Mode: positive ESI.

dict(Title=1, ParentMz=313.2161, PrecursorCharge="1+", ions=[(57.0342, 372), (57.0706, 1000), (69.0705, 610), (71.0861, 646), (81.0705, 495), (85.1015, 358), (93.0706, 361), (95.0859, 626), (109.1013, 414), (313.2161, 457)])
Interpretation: The ion is C21H29O2+. Estimated probability 0.99. Observed at 704 s.

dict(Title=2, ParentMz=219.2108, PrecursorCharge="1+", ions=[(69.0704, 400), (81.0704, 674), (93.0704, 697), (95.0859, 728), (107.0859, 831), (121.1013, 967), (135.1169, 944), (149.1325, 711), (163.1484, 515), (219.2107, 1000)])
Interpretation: Peaks explained: 135.1169 C10H15+, 121.1013 C9H13+, 107.0859 C8H11+, 95.0859 C7H11+. The ion is C16H27+. Estimated probability 1.00. Observed at 701 s.

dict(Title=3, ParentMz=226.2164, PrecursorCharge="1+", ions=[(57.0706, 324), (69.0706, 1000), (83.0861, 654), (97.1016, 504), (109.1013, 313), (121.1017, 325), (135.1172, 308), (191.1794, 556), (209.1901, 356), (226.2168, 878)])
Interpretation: The ion is C14H28NO+. Likely class: Fatty Acyls. Estimated probability 1.00. Observed at 754 s.

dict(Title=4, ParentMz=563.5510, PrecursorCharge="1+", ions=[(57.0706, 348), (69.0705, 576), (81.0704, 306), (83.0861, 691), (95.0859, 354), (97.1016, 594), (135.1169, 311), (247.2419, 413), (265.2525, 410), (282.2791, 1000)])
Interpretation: Fragment formulas: 282.2791 C18H36NO+, 83.0861 C6H11+. The ion is C36H71N2O2+. Estimated probability 1.00. Observed at 755 s.

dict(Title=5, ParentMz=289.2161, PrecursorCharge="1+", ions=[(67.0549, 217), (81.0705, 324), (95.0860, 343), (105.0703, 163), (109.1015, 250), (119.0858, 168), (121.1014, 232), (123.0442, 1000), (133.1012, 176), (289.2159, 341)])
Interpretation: Fragment formulas: 123.0442 C7H7O2+, 121.1014 C9H13+, 109.1015 C8H13+, 95.0860 C7H11+, 81.0705 C6H9+, 67.0549 C5H7+. The ion is C19H29O2+. Estimated probability 0.99. Observed at 694 s.

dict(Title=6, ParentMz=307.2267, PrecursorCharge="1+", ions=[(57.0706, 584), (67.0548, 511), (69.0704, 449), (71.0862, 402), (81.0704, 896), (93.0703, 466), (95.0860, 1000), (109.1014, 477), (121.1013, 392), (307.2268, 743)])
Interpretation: Fragments: 95.0860 C7H11+, 81.0704 C6H9+. The ion is C19H31O3+. Estimated probability 1.00. Observed at 690 s.

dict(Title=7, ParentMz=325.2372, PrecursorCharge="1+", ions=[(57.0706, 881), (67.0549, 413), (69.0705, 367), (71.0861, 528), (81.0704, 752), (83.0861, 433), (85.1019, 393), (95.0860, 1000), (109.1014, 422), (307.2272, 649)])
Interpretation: Fragments: 95.0860 C7H11+, 81.0704 C6H9+, 57.0706 C4H9+. The ion is C19H33O4+. Estimated probability 1.00. Observed at 711 s.

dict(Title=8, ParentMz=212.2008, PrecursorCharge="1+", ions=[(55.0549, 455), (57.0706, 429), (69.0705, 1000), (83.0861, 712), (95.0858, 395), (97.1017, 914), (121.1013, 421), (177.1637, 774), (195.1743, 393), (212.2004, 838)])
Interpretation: The ion is C13H26NO+. Estimated probability 1.00. Observed at 754 s.

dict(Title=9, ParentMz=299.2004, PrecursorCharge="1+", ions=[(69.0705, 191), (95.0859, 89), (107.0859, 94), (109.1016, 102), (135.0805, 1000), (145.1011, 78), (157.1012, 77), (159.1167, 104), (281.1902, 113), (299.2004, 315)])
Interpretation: Assigned ions: 135.0805 C9H11O+, 69.0705 C5H9+. The ion is C20H27O2+. Estimated probability 1.00. Observed at 711 s.

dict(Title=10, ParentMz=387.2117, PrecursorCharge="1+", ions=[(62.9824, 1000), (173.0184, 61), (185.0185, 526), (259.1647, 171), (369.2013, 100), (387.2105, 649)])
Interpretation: No confident match or formula. Observed at 711 s.

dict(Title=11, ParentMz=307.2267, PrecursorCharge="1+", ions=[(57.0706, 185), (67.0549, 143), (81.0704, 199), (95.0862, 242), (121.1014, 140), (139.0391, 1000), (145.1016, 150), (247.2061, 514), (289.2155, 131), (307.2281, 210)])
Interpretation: Assigned ions: 247.2061 C17H27O+, 139.0391 C7H7O3+, 95.0862 C7H11+, 81.0704 C6H9+. The ion is C19H31O3+. Estimated probability 0.98. Observed at 743 s.

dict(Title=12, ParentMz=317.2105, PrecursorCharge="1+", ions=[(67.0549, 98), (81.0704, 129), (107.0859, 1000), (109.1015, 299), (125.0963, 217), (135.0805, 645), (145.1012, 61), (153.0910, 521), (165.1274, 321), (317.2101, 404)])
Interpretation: The ion is C20H29O3+. Estimated probability 1.00. Observed at 714 s.

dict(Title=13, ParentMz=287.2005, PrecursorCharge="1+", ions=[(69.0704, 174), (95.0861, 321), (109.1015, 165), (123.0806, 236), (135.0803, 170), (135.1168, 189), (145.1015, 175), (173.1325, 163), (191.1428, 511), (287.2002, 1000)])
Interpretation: The ion is C19H27O2+. Estimated probability 1.00. Observed at 735 s.

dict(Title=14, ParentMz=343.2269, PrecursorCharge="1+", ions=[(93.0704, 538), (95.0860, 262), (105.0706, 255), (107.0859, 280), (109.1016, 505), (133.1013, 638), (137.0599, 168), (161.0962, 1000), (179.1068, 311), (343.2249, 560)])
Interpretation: No annotation. Observed at 727 s.

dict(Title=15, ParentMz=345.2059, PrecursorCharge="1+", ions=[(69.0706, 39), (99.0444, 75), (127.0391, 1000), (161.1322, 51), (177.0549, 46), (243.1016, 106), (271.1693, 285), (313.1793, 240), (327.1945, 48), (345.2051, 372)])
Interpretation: The ion is C21H29O4+. Estimated probability 0.99. Observed at 708 s.

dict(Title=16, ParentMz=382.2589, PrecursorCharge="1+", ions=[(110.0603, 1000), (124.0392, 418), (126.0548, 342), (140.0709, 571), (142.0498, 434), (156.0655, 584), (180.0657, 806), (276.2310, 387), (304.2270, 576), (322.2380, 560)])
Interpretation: Fragments: 180.0657 C9H10NO3+, 156.0655 C7H10NO3+, 110.0603 C6H8NO+. The ion is C21H36NO5+. Estimated probability 0.95. Observed at 703 s.

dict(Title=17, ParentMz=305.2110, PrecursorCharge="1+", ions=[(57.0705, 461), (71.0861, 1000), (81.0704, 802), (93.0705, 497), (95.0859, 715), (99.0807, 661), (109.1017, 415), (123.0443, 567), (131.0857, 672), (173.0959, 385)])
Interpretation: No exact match. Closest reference: FA 18:3;O ([M+H-H2O]+ 277.2162), shifted by +27.9949 (+CO). That gives C19H29O3+. The formula is firmer than the structure. Observed at 700 s.

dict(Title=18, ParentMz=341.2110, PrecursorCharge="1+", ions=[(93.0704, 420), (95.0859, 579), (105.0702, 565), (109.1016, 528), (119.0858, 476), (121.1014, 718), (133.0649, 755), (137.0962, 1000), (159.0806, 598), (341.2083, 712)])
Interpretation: Unknown. Observed at 697 s.

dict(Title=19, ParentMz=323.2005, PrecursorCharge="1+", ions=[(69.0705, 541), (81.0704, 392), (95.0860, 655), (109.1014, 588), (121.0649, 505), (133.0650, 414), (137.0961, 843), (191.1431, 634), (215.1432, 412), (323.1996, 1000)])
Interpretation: Fragment formulas: 137.0961 C9H13O+, 95.0860 C7H11+. The ion is C22H27O2+. Estimated probability 0.98. Observed at 691 s.

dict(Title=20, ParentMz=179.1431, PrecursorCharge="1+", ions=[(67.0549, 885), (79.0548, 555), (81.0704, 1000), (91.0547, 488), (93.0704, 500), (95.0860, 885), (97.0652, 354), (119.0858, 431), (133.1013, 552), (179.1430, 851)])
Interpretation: Fragments: 95.0860 C7H11+, 81.0704 C6H9+, 67.0549 C5H7+. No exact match. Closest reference: FA 18:2 ([M+H-H2O]+ 263.2369), shifted by -84.0939 (-C6H12). Ion formula C12H19O+. Observed at 704 s.

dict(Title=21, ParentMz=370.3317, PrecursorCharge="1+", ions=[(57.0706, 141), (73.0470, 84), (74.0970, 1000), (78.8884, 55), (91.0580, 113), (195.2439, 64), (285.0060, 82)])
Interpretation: Fragments: 74.0970 C4H12N+, 57.0706 C4H9+. The ion is C22H44NO3+. Estimated probability 1.00. Observed at 720 s.

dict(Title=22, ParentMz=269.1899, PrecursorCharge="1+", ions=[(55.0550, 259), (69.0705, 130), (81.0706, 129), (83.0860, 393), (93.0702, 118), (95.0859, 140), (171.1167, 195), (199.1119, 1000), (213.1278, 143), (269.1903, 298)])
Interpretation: Main product ions: 199.1119 C14H15O+, 83.0860 C6H11+. The ion is C19H25O+. Estimated probability 0.99. Observed at 734 s.

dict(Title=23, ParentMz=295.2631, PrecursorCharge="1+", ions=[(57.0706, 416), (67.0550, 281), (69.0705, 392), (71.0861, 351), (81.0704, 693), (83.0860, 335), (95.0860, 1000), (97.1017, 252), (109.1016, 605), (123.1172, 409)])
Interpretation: Fragments: 95.0860 C7H11+, 81.0704 C6H9+. The ion is C19H35O2+. Likely class: Fatty Acyls. Estimated probability 1.00. Observed at 723 s.

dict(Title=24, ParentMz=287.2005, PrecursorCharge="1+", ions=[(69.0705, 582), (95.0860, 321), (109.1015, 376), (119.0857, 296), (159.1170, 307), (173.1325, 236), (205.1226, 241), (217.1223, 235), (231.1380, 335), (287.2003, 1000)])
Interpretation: Fragments: 109.1015 C8H13+, 69.0705 C5H9+. The ion is C19H27O2+. Estimated probability 1.00. Observed at 688 s.

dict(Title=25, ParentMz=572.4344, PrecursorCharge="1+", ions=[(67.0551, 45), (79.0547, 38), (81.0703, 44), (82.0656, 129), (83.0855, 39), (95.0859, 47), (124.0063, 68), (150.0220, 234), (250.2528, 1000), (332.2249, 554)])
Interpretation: The ion is C32H62NO5S+. Estimated probability 0.98. Observed at 744 s.
Chance of each structure: CCCCCC=CCCCCCCCC(=O)NC(CS(=O)(=O)O)C(O)C=CCCCCCCCCCCCC as [M+H]+: 41%; CC(C)CCCCCCCCCC=CC(O)C(CS(=O)(=O)O)NC(=O)C(O)CCCCCCCCCCC(C)C as [M+H-H2O]+: 9%; something else: 50%

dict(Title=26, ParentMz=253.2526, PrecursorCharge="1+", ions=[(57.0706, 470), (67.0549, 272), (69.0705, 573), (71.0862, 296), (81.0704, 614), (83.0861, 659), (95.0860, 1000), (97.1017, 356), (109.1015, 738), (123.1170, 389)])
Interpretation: Fragment formulas: 109.1015 C8H13+, 95.0860 C7H11+, 83.0861 C6H11+, 81.0704 C6H9+, 69.0705 C5H9+, 57.0706 C4H9+. The ion is C17H33O+. Estimated probability 1.00. Observed at 723 s.

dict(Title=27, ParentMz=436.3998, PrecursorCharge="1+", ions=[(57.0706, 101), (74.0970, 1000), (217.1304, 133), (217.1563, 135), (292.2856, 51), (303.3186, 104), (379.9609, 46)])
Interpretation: No annotation. Observed at 727 s.

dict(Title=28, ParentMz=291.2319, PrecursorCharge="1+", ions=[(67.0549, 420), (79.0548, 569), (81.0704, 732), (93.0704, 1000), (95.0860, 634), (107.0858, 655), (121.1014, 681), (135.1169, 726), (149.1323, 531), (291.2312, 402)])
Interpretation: The ion is C19H31O2+. Likely class: Fatty Acyls. Estimated probability 1.00. Observed at 720 s.

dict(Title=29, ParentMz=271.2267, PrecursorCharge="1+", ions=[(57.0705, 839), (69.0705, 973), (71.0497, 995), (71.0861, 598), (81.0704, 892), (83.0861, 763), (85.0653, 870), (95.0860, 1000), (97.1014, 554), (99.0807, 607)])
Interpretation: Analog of FA 18:2;O; mass difference -26.0157, -C2H2. Ion C16H31O3+, neutral C16H30O3. Most simply C2H2 fewer, position undetermined. Treat the relationship as a lead only. Observed at 700 s.

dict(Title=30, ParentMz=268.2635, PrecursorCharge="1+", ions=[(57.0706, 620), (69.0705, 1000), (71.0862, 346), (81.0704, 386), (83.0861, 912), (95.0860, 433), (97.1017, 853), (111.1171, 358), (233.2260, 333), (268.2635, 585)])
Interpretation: The ion is C17H34NO+. Likely class: Fatty Acyls. Estimated probability 1.00. Observed at 740 s.

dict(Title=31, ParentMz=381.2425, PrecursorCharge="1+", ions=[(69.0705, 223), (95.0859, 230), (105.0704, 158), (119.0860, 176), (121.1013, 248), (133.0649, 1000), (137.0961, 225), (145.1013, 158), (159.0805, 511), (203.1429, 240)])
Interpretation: The ion is C25H33O3+. Estimated probability 0.99. Observed at 718 s.

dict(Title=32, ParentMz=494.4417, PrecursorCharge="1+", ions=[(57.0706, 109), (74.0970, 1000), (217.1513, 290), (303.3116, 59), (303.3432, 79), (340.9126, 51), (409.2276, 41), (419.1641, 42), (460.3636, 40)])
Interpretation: Unassigned. Observed at 742 s.

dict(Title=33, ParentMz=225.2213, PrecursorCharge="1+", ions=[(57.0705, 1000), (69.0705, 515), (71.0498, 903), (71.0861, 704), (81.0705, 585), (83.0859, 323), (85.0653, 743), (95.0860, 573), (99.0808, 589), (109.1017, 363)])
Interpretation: Main product ions: 99.0808 C6H11O+, 85.0653 C5H9O+, 81.0705 C6H9+, 71.0861 C5H11+, 71.0498 C4H7O+, 57.0705 C4H9+. The ion is C15H29O+. Estimated probability 1.00. Observed at 700 s.

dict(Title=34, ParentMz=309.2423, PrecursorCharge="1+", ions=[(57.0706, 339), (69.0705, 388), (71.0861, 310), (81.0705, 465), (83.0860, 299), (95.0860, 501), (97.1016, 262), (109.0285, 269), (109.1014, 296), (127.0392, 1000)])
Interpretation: Main product ions: 127.0392 C6H7O3+, 95.0860 C7H11+. The ion is C19H33O3+. Estimated probability 1.00. Observed at 723 s.

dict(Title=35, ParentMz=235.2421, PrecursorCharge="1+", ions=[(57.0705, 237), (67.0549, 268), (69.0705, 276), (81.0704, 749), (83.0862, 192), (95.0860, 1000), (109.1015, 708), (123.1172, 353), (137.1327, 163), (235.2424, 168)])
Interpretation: The ion is C17H31+. Estimated probability 1.00. Observed at 725 s.
Chance of each structure: heptadeca-8,10-dien-7-ol, CCCCCCC=CC=CC(O)CCCCCC as [M+H-H2O]+: 13%; heptadeca-9,11-dien-8-ol, CCCCCC=CC=CC(O)CCCCCCC as [M+H-H2O]+: 13%; heptadeca-7,9-dien-6-ol, CCCCCCCC=CC=CC(O)CCCCC as [M+H-H2O]+: 13%; 3Z,6Z,9Z-Heptadecatriene, CCC=CCC=CCC=CCCCCCCC as [M+H]+: 8%; something else: 53%

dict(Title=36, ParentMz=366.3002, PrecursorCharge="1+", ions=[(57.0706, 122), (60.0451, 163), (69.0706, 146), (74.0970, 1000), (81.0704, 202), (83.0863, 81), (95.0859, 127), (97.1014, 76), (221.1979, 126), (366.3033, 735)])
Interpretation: The ion is C22H40NO3+. Estimated probability 1.00. Observed at 696 s.

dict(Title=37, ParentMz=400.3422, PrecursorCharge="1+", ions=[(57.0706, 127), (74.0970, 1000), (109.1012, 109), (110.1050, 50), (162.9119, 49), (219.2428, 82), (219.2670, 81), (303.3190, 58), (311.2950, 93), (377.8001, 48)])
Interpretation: The ion is C23H46NO4+. Estimated probability 0.99. Observed at 705 s.

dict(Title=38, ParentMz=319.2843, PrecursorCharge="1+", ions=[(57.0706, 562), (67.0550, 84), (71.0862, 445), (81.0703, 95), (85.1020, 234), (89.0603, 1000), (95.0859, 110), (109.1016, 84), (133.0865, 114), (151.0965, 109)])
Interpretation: Putatively Triethylene Glycol Monododecyl Ether (C18H38O4, [M+H]+): CCCCCCCCCCCCOCCOCCOCCO Branching and double-bond position are not determined by this spectrum. Observed at 732 s.

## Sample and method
Organism: Chlorogloeopsis fritschii PCC 6912
Acquired on: Q Exactive HF
Material: culture supernatant
Extract: solid phase extraction
Setting: shaking flask culture
Dataset: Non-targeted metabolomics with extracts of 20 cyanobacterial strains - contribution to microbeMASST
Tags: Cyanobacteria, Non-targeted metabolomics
